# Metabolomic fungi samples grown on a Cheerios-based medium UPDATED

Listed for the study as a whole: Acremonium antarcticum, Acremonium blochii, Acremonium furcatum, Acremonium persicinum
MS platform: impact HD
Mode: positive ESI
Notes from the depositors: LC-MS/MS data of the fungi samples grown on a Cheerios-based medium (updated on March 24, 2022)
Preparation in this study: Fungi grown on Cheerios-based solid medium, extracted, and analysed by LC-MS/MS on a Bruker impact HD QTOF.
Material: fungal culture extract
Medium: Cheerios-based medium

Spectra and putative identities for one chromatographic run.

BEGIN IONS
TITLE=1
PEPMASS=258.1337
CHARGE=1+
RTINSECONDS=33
241.1048 11 C12H17O5+
185.0438 38 C8H9O5+
181.0880 15
167.0746 11
167.0330 24
163.0776 10
153.0909 13 C9H13O2+
137.0942 11
125.0233 100 C6H5O3+
111.0789 14 C7H11O+
END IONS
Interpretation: Likely formula C12H16O5 ([M+NH4]+, ion C12H20NO5+). Estimated probability 0.93.
Structure candidates for C12H16O5 [M+NH4]+, most likely first: Irpexin K, CCCCOC(=O)CCc1ccc(C(=O)O)o1 0.13; not listed 0.87

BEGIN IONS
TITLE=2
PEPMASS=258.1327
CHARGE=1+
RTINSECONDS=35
185.0433 30 C8H9O5+
182.0918 9
181.0862 20
167.0678 10
167.0331 19
149.0237 14
126.0273 11
125.0226 100 C6H5O3+
123.0792 10
121.0630 10
END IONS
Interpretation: Likely formula C12H16O5 ([M+NH4]+, ion C12H20NO5+). Estimated probability 0.94.
Structure candidates for C12H16O5 [M+NH4]+, most likely first: Irpexin K, CCCCOC(=O)CCc1ccc(C(=O)O)o1 0.13; not listed 0.87

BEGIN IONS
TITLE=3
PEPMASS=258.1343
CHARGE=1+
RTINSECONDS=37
195.0977 15
185.0438 18 C8H9O5+
181.0869 16
167.0688 10 C9H11O3+
167.0337 33
155.0317 8
149.0208 16
137.0950 9 C9H13O+
137.0243 8
125.0231 100 C6H5O3+
END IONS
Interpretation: Likely formula C12H16O5 ([M+NH4]+, ion C12H20NO5+). Estimated probability 0.93.
Structure candidates for C12H16O5 [M+NH4]+, most likely first: Irpexin K, CCCCOC(=O)CCc1ccc(C(=O)O)o1 0.13; not listed 0.87

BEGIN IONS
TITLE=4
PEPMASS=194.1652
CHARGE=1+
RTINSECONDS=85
194.1656 14 C11H20N3+ (precursor)
164.9804 7
126.1141 100
125.1062 50 C7H13N2+
112.0915 4
111.0911 69 C6H11N2+
108.0452 5
107.0499 4
98.0594 4
80.0469 6
END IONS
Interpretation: Ion formula C11H20N3+; adduct and structure open. Estimated probability 0.99.

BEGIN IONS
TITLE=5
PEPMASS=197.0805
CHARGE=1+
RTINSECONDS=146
155.0694 100 C8H11O3+
154.0618 94 C8H10O3+•
153.0537 94 C8H9O3+
137.0587 57 C8H9O2+
125.0229 81 C6H5O3+
111.0429 24 C6H7O2+
109.0642 31 C7H9O+
99.0436 21 C5H7O2+
83.0124 35 C4H3O2+
69.0336 44 C4H5O+
END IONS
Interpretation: Likely formula C10H12O4 ([M+H]+, ion C10H13O4+). Class: Pyrans. Estimated probability 0.99.
Structure candidates for C10H12O4 [M+H]+, most likely first: CC(=O)C(C)c1cc(O)c(C)c(=O)o1 (in silico) 0.12; not listed 0.88

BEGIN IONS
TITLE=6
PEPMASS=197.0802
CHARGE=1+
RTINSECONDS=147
155.0696 100 C8H11O3+
154.0618 83 C8H10O3+•
153.0544 89 C8H9O3+
137.0582 46 C8H9O2+
125.0594 14 C7H9O2+
125.0224 93 C6H5O3+
109.0644 33 C7H9O+
99.0427 25 C5H7O2+
83.0125 29 C4H3O2+
69.0335 36 C4H5O+
END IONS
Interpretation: Likely formula C10H12O4 ([M+H]+, ion C10H13O4+). Class: Pyrans. Estimated probability 0.99.
Structure candidates for C10H12O4 [M+H]+, most likely first: CC(=O)C(C)c1cc(O)c(C)c(=O)o1 (in silico) 0.12; not listed 0.88

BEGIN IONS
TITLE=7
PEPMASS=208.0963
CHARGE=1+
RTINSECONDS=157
165.0537 61 C9H9O3+
150.0914 29 C9H12NO+
148.0757 19 C9H10NO+
134.0975 17
122.0602 35 C7H8NO+
120.0800 100 C8H10N+
119.0487 27 C8H7O+
108.0429 94 C6H6NO+
94.0642 38 C6H8N+
80.0495 51 C5H6N+
END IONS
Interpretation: Ion formula C11H14NO3+; adduct and structure open. Estimated probability 0.98.

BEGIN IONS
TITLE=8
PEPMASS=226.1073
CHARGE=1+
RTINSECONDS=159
180.1012 89 C10H14NO2+
162.0913 30 C10H12NO+
150.0906 100 C9H12NO+
134.0950 29 C9H12N+
122.0954 18 C8H12N+
122.0586 29 C7H8NO+
120.0801 80 C8H10N+
108.0436 70 C6H6NO+
106.0644 34 C7H8N+
80.0489 50 C5H6N+
END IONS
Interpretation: Likely formula C11H15NO4 ([M+H]+, ion C11H16NO4+). Estimated probability 0.99.

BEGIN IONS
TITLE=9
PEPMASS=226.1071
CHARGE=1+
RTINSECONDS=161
210.0845 9
209.0802 100 C11H13O4+
179.0333 13
167.0337 16 C8H7O4+
153.0550 11
150.0931 12
139.0381 70 C7H7O3+
134.0969 14
123.0802 16
117.0708 9
END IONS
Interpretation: Ion formula C11H16NO4+; adduct and structure open. Estimated probability 0.99.

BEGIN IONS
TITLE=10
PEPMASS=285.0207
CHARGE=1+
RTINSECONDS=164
157.0116 4
156.0106 76 C6H6NO2S+ (piece *S(=O)(=O)c1ccc(N)cc1)
130.0643 4
130.0160 12 C4H5ClN3+ (piece *Nc1ccc(Cl)nn1)
121.0633 8
120.0526 4
110.0592 7 C6H8NO+
108.0436 100 C6H6NO+
92.0491 66 C6H6N+ (piece *c1ccc(N)cc1)
65.0392 5 C5H5+
END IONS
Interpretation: Neutral formula C10H9ClN4O2S ([M+H]+); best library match Sulfachloropyridazine, SMILES Nc1ccc(S(=O)(=O)Nc2ccc(Cl)nn2)cc1. Class: Benzene and substituted derivatives.

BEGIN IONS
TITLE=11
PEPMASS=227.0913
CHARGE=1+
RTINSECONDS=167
210.0824 12
209.0806 80 C11H13O4+
167.0329 21 C8H7O4+
166.0845 15
145.0650 13 C10H9O+
139.0383 100 C7H7O3+
123.0797 28
121.1011 10 C9H13+
109.0655 10
91.0519 10
END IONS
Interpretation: Likely formula C11H14O5 ([M+H]+, ion C11H15O5+). Estimated probability 0.97.

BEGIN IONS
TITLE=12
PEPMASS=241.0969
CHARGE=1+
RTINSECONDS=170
241.0979 15 C14H13N2O2+ (precursor)
214.1056 12
213.1018 100 C13H13N2O+
185.1066 19 C12H13N2+
185.0700 5 C11H9N2O+
160.1107 9
123.0797 8
123.0545 15
97.0519 12
69.0569 14
END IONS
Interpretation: Ion formula probably C14H13N2O2+. Estimated probability 0.76.

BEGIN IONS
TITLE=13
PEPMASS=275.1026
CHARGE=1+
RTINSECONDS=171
229.0972 35 C13H13N2O2+
184.0754 100 C12H10NO+
175.0857 47 C10H11N2O+
173.0700 27 C10H9N2O+
162.0541 51 C9H8NO2+
156.0796 39 C11H10N+
144.0437 31 C9H6NO+
118.0639 34 C8H8N+
91.0531 27 C7H7+
84.0435 67 C4H6NO+
END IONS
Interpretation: Formula C14H14N2O4 ([M+H]+), rings plus double bonds: 9. No structure assigned.

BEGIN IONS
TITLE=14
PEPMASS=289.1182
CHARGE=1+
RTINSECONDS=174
261.1227 13 C14H17N2O3+
160.0755 7 C10H10NO+
133.0835 8
132.0800 100 C9H10N+
131.0702 3
130.0641 18 C9H8N+
117.0560 11 C8H7N+•
115.0536 7 C9H7+
105.0691 4
91.0537 7 C7H7+
END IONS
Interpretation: Ion formula probably C15H17N2O4+. Class: Carboxylic acids and derivatives. Estimated probability 0.66.
Structure candidates for C15H16N2O4 [M+H]+, most likely first: CN1C(=O)C2(O)C(O)CCN2C(=O)C1=Cc1ccccc1 0.21; not listed 0.79

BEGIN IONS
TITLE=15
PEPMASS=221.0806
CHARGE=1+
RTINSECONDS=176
221.0810 23 C12H13O4+ (precursor)
193.0846 53 C11H13O3+
175.0752 100 C11H11O2+
160.0508 46 C10H8O2+•
157.0650 29 C11H9O+
151.0737 20 C9H11O2+
147.0802 18 C10H11O+
129.0689 54 C10H9+
128.0610 19 C10H8+•
105.0680 20
END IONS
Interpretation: Likely formula C12H12O4 ([M+H]+, ion C12H13O4+). Estimated probability 0.92.

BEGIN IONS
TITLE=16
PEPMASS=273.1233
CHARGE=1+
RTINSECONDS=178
273.1212 6 C15H17N2O3+ (precursor)
246.1320 5
245.1281 36 C14H17N2O2+
148.0754 39 C9H10NO+
139.0864 4 C7H11N2O+
133.0829 3
132.0808 24
108.0522 8
107.0485 100 C7H7O+
91.0532 11
END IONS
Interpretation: C15H16N2O3, seen as [M+H]+. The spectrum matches 3-[(4-hydroxyphenyl)methylidene]-2-methyl-6,7,8,8a-tetrahydropyrrolo[1,2-a]pyrazine-1,4-dione, CN1C(=O)C2CCCN2C(=O)C1=Cc1ccc(O)cc1 (MSI level 2). Compound class: Carboxylic acids and derivatives.

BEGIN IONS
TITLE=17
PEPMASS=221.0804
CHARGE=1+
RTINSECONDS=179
221.0803 31 C12H13O4+ (precursor)
193.0852 69 C11H13O3+
191.0331 26 C10H7O4+
175.0750 100 C11H11O2+
160.0512 56 C10H8O2+•
157.0642 32 C11H9O+
147.0800 33 C10H11O+
129.0688 52 C10H9+
128.0609 23 C10H8+•
123.0436 23
END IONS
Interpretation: Ion formula C12H13O4+; adduct and structure open. Estimated probability 1.00.

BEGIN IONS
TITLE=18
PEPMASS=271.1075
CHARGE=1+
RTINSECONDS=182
243.1141 20
215.1186 11
187.0858 14 C11H11N2O+
165.0652 100 C8H9N2O2+
137.0674 14
132.0806 21 C9H10N+
123.0794 10
109.0647 13 C7H9O+
107.0485 38 C7H7O+
80.0491 8 C5H6N+
END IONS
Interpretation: Ion formula probably C15H15N2O3+. Estimated probability 0.80.

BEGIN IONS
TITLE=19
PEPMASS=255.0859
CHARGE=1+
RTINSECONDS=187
210.0839 9
209.0804 100 C11H13O4+
181.0482 4 C9H9O4+
179.0338 10 C9H7O4+
167.0332 15 C8H7O4+
145.0642 6 C10H9O+
140.0424 5
139.0381 70 C7H7O3+
117.0690 3
111.0427 3
END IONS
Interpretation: Ion formula C12H15O6+; adduct and structure open. Estimated probability 1.00.

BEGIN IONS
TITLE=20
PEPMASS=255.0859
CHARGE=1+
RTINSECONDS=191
210.0838 11
209.0802 100 C11H13O4+
181.0474 5
179.0329 13 C9H7O4+
167.0329 16 C8H7O4+
153.0534 3
145.0633 6 C10H9O+
140.0420 6
139.0380 84 C7H7O3+
117.0689 5 C9H9+
END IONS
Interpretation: Ion formula C12H15O6+; adduct and structure open. Estimated probability 1.00.
